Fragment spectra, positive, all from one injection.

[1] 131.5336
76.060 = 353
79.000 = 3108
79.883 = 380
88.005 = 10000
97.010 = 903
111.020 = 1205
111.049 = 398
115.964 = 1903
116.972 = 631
No annotation. Retention time: 15.0 min.

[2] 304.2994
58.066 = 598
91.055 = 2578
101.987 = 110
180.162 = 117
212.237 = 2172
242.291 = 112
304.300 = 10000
Benzododecinium, CCCCCCCCCCCC[N+](C)(C)Cc1ccccc1 or a close isomer (C21H38N, [M]+). Likely class: Benzene and substituted derivatives. Retention time: 15.0 min.
Possible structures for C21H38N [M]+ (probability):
Benzododecinium, CCCCCCCCCCCC[N+](C)(C)Cc1ccccc1 (96%)
none of these (4%)

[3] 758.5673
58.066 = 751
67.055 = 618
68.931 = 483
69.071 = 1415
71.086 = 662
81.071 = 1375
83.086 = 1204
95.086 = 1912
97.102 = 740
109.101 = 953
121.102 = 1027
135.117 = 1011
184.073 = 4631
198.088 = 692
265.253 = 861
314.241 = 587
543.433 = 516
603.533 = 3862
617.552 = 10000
Fragment formulas: 617.552 C40H73O4+, 184.073 C5H15NO4P+. The ion is C42H81NO8P+. Likely class: Glycerophospholipids. Retention time: 15.0 min.

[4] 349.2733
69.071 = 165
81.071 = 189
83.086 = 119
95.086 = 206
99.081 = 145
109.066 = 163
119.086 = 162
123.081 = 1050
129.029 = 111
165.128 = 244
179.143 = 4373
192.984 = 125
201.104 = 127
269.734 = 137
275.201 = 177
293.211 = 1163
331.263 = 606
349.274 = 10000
Main product ions: 331.263 C22H35O2+, 179.143 C12H19O+, 165.128 C11H17O+, 123.081 C8H11O+, 95.086 C7H11+, 81.071 C6H9+. The ion is C22H37O3+. Retention time: 15.0 min.

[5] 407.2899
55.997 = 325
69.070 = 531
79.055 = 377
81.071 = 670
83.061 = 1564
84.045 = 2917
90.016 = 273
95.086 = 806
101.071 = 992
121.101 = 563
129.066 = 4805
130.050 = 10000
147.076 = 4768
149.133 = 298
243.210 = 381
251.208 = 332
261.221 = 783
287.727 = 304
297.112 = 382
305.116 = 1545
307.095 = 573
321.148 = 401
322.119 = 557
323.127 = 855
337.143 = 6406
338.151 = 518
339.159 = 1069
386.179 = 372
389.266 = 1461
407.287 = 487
Assigned ions: 147.076 C5H11N2O3+, 130.050 C5H8NO3+, 129.066 C5H9N2O2+. C23H39N2O4+; most likely C23H38N2O4 as [M+H]+. No structure assigned. Likely class: Carboxylic acids and derivatives. Retention time: 15.1 min.

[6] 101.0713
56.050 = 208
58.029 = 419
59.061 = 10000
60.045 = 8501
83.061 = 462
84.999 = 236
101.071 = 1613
Assigned ions: 60.045 C2H6NO+, 59.061 C2H7N2+. The ion is C4H9N2O+. Retention time: 15.1 min.

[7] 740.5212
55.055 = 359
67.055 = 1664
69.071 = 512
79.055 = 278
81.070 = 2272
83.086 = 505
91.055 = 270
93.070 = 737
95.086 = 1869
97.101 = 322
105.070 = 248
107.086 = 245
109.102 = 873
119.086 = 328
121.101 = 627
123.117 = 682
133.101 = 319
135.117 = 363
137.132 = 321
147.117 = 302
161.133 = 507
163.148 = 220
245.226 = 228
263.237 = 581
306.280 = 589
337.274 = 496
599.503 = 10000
Fragment formulas: 599.503 C39H67O4+, 95.086 C7H11+, 81.070 C6H9+. phosphatidylethanolamine; PE 36:4; C41H74NO8P; [M+H]+. Retention time: 15.2 min.

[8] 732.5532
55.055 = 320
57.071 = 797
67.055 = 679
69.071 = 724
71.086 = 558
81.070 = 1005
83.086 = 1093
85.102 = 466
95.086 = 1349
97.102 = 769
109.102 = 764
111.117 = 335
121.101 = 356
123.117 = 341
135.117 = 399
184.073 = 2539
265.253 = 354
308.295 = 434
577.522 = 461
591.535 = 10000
The ion is C40H79NO8P+. Likely class: Glycerophospholipids. Retention time: 15.2 min.

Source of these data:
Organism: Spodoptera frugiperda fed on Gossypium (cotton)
Instrument: Q Exactive
Preparation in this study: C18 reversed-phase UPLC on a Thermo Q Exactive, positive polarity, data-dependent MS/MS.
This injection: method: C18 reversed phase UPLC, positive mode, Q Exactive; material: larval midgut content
Data set: Massive Cotton pos gutcontent faeces
